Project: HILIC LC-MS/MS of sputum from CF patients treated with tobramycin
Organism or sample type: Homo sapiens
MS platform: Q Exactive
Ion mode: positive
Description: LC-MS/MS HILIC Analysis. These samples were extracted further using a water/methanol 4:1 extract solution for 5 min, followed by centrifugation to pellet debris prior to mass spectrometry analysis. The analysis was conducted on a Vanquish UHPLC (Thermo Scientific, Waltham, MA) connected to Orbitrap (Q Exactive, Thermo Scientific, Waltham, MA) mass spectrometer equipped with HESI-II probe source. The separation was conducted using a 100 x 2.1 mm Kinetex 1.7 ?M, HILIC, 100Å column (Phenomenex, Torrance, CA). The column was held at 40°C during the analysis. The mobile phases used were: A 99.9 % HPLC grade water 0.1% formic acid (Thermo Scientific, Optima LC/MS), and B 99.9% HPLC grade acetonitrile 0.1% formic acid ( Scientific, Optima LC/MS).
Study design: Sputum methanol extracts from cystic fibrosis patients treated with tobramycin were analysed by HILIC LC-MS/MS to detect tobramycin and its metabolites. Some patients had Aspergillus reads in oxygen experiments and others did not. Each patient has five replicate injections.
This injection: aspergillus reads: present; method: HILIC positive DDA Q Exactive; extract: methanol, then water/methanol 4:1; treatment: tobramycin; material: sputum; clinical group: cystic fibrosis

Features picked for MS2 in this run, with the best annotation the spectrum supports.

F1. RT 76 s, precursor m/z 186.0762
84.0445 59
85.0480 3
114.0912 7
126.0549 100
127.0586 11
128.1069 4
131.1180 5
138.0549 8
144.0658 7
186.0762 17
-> Composition C8H12NO4+; not identified further. Confidence 1.00.
Annotated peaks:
84.0445 C4H6NO+ (C4H6O3 lost)
114.0912 C6H12NO+ (C2O3 lost)
126.0549 C6H8NO2+ (C2H4O2 lost)
138.0549 C7H8NO2+ (CH4O2 lost)
144.0658 C6H10NO3+ (C2H2O lost)
186.0762 precursor

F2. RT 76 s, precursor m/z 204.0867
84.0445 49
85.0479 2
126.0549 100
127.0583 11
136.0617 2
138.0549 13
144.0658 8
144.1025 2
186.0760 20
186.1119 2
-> [M+H-H2O]+, C8H15NO6, CC(=O)NC1C(O)OC(CO)C(O)C1O, N-acetylglucosamine [level 2].
Annotated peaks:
84.0445 C4H6NO+ (C4H8O4 lost)
126.0549 C6H8NO2+ (C2H6O3 lost)
138.0549 C7H8NO2+ (CH6O3 lost)
144.0658 C6H10NO3+ (C2H4O2 lost)
186.0760 C8H12NO4+ (H2O lost)

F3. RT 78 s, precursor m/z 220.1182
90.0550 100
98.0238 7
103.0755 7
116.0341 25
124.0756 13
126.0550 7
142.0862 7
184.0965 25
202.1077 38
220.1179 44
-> pantothenic acid, C9H17NO5, [M+H]+, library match (level 2). SMILES CC(C)(CO)C(O)C(=O)NCCC(=O)O. Belongs to Organic oxygen compounds / Organooxygen compounds.
Annotated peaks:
90.0550 C3H8NO2+ (C6H10O3 lost)
98.0238 C4H4NO2+ (C5H14O3 lost)
103.0755 C5H11O2+ (C4H7NO3 lost)
116.0341 C4H6NO3+ (C5H12O2 lost)
124.0756 C7H10NO+ (C2H8O4 lost)
142.0862 C7H12NO2+ (C2H6O3 lost)
184.0965 C9H14NO3+ (2 H2O lost)
202.1077 C9H16NO4+ (H2O lost)
220.1179 precursor

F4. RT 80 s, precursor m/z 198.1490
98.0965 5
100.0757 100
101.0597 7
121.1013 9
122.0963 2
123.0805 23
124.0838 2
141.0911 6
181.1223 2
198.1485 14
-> Composition C11H20NO2+; not identified further. Confidence 0.99.
Annotated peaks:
98.0965 C6H12N+ (C5H8O2 lost)
100.0757 C5H10NO+ (C6H10O lost)
101.0597 C5H9O2+ (C6H11N lost)
121.1013 C9H13+ (C2H7NO2 lost)
123.0805 C8H11O+ (C3H9NO lost)
141.0911 C8H13O2+ (C3H7N lost)
198.1485 precursor

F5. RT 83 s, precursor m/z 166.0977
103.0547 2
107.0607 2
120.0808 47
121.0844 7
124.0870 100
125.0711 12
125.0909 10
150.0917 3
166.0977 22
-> C8H12N3O+; most likely C8H11N3O as [M+H]+. No structure assigned. Likely class: Organonitrogen compounds. Confidence 0.98.
Chance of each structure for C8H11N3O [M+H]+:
N-(2,5-dimethylpyrimidin-4-yl)acetamide, CC(=O)Nc1nc(C)ncc1C (in silico) (8%)
N-(4,6-dimethylpyrimidin-2-yl)acetamide, CC(=O)Nc1nc(C)cc(C)n1 (3%)
none of these (89%)
Annotated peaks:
124.0870 C6H10N3+ (C2H2O lost)
125.0711 C6H9N2O+ (C2H3N lost)
166.0977 precursor

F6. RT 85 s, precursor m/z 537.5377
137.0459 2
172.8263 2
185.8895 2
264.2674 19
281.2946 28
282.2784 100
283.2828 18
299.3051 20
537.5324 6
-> C34H69N2O2+; most likely C34H68N2O2 as [M+H]+. No structure assigned. Likely class: Fatty Acyls. Confidence 0.99.
Chance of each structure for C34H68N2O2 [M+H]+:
N-[2-(hexadecanoylamino)ethyl]hexadecanamide, CCCCCCCCCCCCCCCC(=O)NCCNC(=O)CCCCCCCCCCCCCCC (60%)
none of these (40%)
Annotated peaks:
281.2946 C18H37N2+
282.2784 C18H36NO+
299.3051 C18H39N2O+
537.5324 precursor

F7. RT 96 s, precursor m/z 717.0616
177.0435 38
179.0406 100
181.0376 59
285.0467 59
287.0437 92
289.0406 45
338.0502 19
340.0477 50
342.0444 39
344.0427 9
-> No confident match or formula.

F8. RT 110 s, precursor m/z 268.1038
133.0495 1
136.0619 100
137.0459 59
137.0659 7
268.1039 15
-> Adenosine, Nc1ncnc2c1ncn2C1OC(CO)C(O)C1O; C10H13N5O4, [M+H]+. No standard was run. Likely class: Purine nucleosides. Confidence 0.92.
Chance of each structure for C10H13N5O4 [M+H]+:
Adenosine, Nc1ncnc2c1ncn2C1OC(CO)C(O)C1O (92%)
none of these (8%)
Annotated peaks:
136.0619 C5H6N5+ protonated adenine
137.0459 C5H5N4O+ (C5H9NO3 lost)
268.1039 precursor

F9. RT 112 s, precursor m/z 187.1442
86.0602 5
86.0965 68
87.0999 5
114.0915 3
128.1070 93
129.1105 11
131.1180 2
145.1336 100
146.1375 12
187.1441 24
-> [M+H]+, C9H18N2O2, CC(=O)NCCCCCNC(C)=O, N-(5-acetamidopentyl)acetamide [level 2] Regioisomers cannot be ruled out by MS2.
Annotated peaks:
86.0965 C5H12N+ (C4H7NO2 lost)
114.0915 C6H12NO+ (C3H7NO lost)
128.1070 C7H14NO+ (C2H5NO lost)
145.1336 C7H17N2O+ (C2H2O lost)
187.1441 precursor

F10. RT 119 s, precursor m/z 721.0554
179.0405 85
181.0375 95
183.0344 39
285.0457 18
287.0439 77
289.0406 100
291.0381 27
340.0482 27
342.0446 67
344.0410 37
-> No annotation.

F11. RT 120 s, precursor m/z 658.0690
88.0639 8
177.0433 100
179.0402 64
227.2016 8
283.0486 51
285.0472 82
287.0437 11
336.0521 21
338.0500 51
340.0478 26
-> No annotation.

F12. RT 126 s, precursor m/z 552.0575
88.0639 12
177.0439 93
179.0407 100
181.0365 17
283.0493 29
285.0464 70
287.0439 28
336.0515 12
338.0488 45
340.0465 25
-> No confident match or formula.

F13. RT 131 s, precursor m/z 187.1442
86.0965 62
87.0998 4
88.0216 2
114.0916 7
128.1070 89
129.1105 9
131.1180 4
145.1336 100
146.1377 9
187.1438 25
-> Neutral formula C9H18N2O2 ([M+H]+); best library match N-(5-acetamidopentyl)acetamide, SMILES CC(=O)NCCCCCNC(C)=O.
Annotated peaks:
86.0965 C5H12N+ (C4H7NO2 lost)
114.0916 C6H12NO+ (C3H7NO lost)
128.1070 C7H14NO+ (C2H5NO lost)
131.1180 C6H15N2O+ (C3H4O lost)
145.1336 C7H17N2O+ (C2H2O lost)
187.1438 precursor

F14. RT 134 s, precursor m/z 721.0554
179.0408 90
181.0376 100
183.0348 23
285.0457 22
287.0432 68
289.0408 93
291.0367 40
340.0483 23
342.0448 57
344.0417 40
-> Unassigned.

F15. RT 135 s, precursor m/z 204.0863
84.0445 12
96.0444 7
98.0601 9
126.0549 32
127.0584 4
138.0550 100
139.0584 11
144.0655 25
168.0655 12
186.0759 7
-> C8H15NO6, seen as [M+H-H2O]+. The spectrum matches N-acetylglucosamine, CC(=O)NC1C(O)OC(CO)C(O)C1O (MSI level 2). Could also be N-Acetyl-D-Mannosamine (CC(O)=NC(C=O)C(O)C(O)C(O)CO).
Annotated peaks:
84.0445 C4H6NO+ (C4H8O4 lost)
96.0444 C5H6NO+ (C3H8O4 lost)
98.0601 C5H8NO+ (C3H6O4 lost)
126.0549 C6H8NO2+ (C2H6O3 lost)
138.0550 C7H8NO2+ (CH6O3 lost)
144.0655 C6H10NO3+ (C2H4O2 lost)
168.0655 C8H10NO3+ (2 H2O lost)
186.0759 C8H12NO4+ (H2O lost)

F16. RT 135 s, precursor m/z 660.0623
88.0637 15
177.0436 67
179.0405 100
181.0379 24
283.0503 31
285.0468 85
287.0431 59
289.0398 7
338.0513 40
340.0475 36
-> No annotation.

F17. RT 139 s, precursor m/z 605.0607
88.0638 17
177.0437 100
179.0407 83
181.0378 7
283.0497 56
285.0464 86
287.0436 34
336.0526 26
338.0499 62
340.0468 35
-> Unassigned.

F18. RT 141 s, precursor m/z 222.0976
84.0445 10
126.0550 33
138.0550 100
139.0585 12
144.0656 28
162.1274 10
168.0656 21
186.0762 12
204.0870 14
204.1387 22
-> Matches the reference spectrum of N-acetylglucosamine. Formula C8H15NO6, ion [M+H]+, structure CC(=O)NC1C(O)OC(CO)C(O)C1O. The isomer N-Acetyl-D-Mannosamine (CC(O)=NC(C=O)C(O)C(O)C(O)CO) fits about as well.
Annotated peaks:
84.0445 C4H6NO+ (C4H10O5 lost)
126.0550 C6H8NO2+ (C2H8O4 lost)
138.0550 C7H8NO2+ (CH8O4 lost)
144.0656 C6H10NO3+ (C2H6O3 lost)
168.0656 C8H10NO3+ (3 H2O lost)
186.0762 C8H12NO4+ (2 H2O lost)
204.0870 C8H14NO5+ (H2O lost)

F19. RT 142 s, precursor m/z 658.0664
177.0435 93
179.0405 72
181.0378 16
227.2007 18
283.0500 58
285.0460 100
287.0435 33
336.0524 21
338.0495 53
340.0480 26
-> Unassigned.

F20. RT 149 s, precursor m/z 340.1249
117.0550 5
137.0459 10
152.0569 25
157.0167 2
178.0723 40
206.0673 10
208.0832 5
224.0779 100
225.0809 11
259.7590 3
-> C13H18N5O6+; most likely C13H17N5O6 as [M+H]+. No structure assigned. Likely class: Purine nucleosides. Confidence 0.94.
Chance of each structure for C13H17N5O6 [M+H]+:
CC(Nc1nc2c(ncn2C2CC(O)C(CO)O2)c(=O)[nH]1)C(=O)O (34%)
none of these (66%)
Annotated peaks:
117.0550 C5H9O3+
137.0459 C5H5N4O+
152.0569 C5H6N5O+ (C8H12O5 lost)
178.0723 C7H8N5O+ (C6H10O5 lost)
206.0673 C8H8N5O2+ (C5H10O4 lost)
208.0832 C8H10N5O2+ (C5H8O4 lost)
224.0779 C8H10N5O3+ (C5H8O3 lost)

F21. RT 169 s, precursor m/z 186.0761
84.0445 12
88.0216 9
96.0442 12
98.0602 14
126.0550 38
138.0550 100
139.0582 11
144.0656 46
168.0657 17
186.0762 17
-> Composition C8H12NO4+; not identified further. May be an in-source fragment. Confidence 1.00.
Annotated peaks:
84.0445 C4H6NO+ (C4H6O3 lost)
96.0442 C5H6NO+ (C3H6O3 lost)
98.0602 C5H8NO+ (C3H4O3 lost)
126.0550 C6H8NO2+ (C2H4O2 lost)
138.0550 C7H8NO2+ (CH4O2 lost)
144.0656 C6H10NO3+ (C2H2O lost)
168.0657 C8H10NO3+ (H2O lost)
186.0762 precursor

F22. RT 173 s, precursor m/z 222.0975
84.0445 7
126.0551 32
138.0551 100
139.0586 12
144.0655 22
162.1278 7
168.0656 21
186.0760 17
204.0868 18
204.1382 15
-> C8H15NO6, seen as [M+H]+. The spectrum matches N-acetylglucosamine, CC(=O)NC1C(O)OC(CO)C(O)C1O (MSI level 2). The spectrum does not separate it from N-Acetyl-D-Mannosamine (CC(O)=NC(C=O)C(O)C(O)C(O)CO).
Annotated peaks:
84.0445 C4H6NO+ (C4H10O5 lost)
126.0551 C6H8NO2+ (C2H8O4 lost)
138.0551 C7H8NO2+ (CH8O4 lost)
144.0655 C6H10NO3+ (C2H6O3 lost)
168.0656 C8H10NO3+ (3 H2O lost)
186.0760 C8H12NO4+ (2 H2O lost)
204.0868 C8H14NO5+ (H2O lost)

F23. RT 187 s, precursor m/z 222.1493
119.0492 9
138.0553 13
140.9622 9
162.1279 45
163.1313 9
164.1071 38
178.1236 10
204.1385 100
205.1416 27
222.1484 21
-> Composition C13H20NO2+; not identified further. Confidence 0.99.
Annotated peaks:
119.0492 C8H7O+ (C5H13NO lost)
138.0553 C7H8NO2+ (C6H12 lost)
162.1279 C11H16N+ (C2H4O2 lost)
164.1071 C10H14NO+ (C3H6O lost)
178.1236 C11H16NO+ (C2H4O lost)
204.1385 C13H18NO+ (H2O lost)
222.1484 precursor

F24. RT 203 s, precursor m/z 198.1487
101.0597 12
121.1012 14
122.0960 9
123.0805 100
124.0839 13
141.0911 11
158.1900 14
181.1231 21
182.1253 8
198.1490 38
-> Composition C11H20NO2+; not identified further. Confidence 1.00.
Annotated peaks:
101.0597 C5H9O2+ (C6H11N lost)
121.1012 C9H13+ (C2H7NO2 lost)
122.0960 C8H12N+ (C3H8O2 lost)
123.0805 C8H11O+ (C3H9NO lost)
141.0911 C8H13O2+ (C3H7N lost)
181.1231 C11H17O2+ (NH3 lost)
198.1490 precursor

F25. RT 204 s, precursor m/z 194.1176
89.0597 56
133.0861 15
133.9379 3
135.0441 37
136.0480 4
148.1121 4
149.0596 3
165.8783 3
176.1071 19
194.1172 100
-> Composition C11H16NO2+; not identified further. Confidence 0.99.
Annotated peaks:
135.0441 C8H7O2+ (C3H9N lost)
148.1121 C10H14N+ (CH2O2 lost)
149.0596 C9H9O2+ (C2H7N lost)
176.1071 C11H14NO+ (H2O lost)
194.1172 precursor

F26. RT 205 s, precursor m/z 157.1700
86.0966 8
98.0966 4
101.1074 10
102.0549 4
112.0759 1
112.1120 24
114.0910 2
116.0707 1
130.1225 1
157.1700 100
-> Composition C9H21N2+; not identified further. Confidence 0.98.
Annotated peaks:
86.0966 C5H12N+ (C4H9N lost)
98.0966 C6H12N+ (C3H9N lost)
101.1074 C5H13N2+ (C4H8 lost)
112.1120 C7H14N+ (C2H7N lost)
157.1700 precursor

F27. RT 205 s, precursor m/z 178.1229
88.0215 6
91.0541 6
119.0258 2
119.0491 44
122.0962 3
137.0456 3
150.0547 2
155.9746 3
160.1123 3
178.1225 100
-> Composition C11H16NO+; not identified further. Confidence 1.00.
Chance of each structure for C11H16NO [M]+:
trimethyl(phenacyl)azanium, C[N+](C)(C)CC(=O)c1ccccc1 (15%)
(2-formylphenyl)methyl-trimethylazanium, C[N+](C)(C)Cc1ccccc1C=O (5%)
none of these (80%)
Annotated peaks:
91.0541 C7H7+ (C4H9NO lost)
119.0491 C8H7O+ (C3H9N lost)
122.0962 C8H12N+ (C3H4O lost)
160.1123 C11H14N+ (H2O lost)
178.1225 precursor

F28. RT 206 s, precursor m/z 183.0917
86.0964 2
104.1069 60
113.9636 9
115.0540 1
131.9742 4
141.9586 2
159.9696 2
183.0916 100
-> No confident match or formula.

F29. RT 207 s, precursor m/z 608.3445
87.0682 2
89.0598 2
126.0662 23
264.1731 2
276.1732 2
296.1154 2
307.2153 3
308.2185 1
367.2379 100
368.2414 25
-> Unassigned.

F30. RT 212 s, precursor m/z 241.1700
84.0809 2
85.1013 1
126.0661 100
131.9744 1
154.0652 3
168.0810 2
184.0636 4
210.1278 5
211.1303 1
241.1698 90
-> No annotation.

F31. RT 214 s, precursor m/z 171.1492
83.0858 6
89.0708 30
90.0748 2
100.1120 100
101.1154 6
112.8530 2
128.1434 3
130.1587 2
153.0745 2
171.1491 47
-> C9H19N2O+; most likely C9H18N2O as [M+H]+. No structure assigned. Confidence 0.95.
Chance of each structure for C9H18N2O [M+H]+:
1-Cyclohexyl-3-ethylurea, CCNC(=O)NC1CCCCC1 (16%)
2-amino-N-cyclohexylpropanamide, CC(N)C(=O)NC1CCCCC1 (7%)
none of these (77%)
Annotated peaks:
83.0858 C6H11+ (C3H8N2O lost)
89.0708 C3H9N2O+ (C6H10 lost)
100.1120 C6H14N+ (C3H5NO lost)
171.1491 precursor

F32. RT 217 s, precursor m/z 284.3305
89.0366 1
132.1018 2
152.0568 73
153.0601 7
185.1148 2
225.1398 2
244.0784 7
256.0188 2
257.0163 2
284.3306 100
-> No confident match or formula.

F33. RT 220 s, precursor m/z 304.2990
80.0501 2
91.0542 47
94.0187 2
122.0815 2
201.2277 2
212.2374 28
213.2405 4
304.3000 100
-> Benzododecinium, CCCCCCCCCCCC[N+](C)(C)Cc1ccccc1 or a close isomer (C21H38N, [M]+). Likely class: Benzene and substituted derivatives. Confidence 0.94.
Chance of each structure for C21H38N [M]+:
Benzododecinium, CCCCCCCCCCCC[N+](C)(C)Cc1ccccc1 (94%)
none of these (6%)
Annotated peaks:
91.0542 C7H7+
212.2374 C14H30N+ (C7H8 lost)
304.3000 precursor

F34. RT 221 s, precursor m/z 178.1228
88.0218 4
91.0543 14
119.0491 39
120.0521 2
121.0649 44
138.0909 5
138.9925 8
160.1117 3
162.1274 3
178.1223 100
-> Composition C11H16NO+; not identified further. Confidence 1.00.
Annotated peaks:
91.0543 C7H7+ (C4H9NO lost)
119.0491 C8H7O+ (C3H9N lost)
121.0649 C8H9O+ (C3H7N lost)
138.0909 C8H12NO+ (C3H4 lost)
160.1117 C11H14N+ (H2O lost)
178.1223 precursor

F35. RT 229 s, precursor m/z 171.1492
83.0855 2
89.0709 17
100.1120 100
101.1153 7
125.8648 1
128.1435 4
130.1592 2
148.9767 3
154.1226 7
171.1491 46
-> C9H19N2O+; most likely C9H18N2O as [M+H]+. No structure assigned. Confidence 0.83.
Chance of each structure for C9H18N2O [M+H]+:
2-amino-N-cyclohexylpropanamide, CC(N)C(=O)NC1CCCCC1 (11%)
1-Cyclohexyl-3-ethylurea, CCNC(=O)NC1CCCCC1 (11%)
none of these (78%)
Annotated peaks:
89.0709 C3H9N2O+ (C6H10 lost)
100.1120 C6H14N+ (C3H5NO lost)
154.1226 C9H16NO+ (NH3 lost)
171.1491 precursor

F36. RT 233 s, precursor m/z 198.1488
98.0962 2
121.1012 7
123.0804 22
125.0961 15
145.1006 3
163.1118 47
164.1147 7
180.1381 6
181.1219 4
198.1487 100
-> Composition C11H20NO2+; not identified further. Confidence 0.99.
Annotated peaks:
98.0962 C6H12N+ (C5H8O2 lost)
121.1012 C9H13+ (C2H7NO2 lost)
123.0804 C8H11O+ (C3H9NO lost)
125.0961 C8H13O+ (C3H7NO lost)
145.1006 C11H13+ (2 H2O + NH3 lost)
163.1118 C11H15O+ (H2O + NH3 lost)
180.1381 C11H18NO+ (H2O lost)
181.1219 C11H17O2+ (NH3 lost)
198.1487 precursor

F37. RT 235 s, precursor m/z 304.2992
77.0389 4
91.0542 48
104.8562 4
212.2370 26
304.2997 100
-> Composition C21H38N+; not identified further. Confidence 0.92.
Annotated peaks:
77.0389 C6H5+
91.0542 C7H7+
212.2370 C14H30N+ (C7H8 lost)
304.2997 precursor

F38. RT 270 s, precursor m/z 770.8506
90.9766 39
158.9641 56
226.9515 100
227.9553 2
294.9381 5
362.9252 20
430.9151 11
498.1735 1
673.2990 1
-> No confident match or formula.
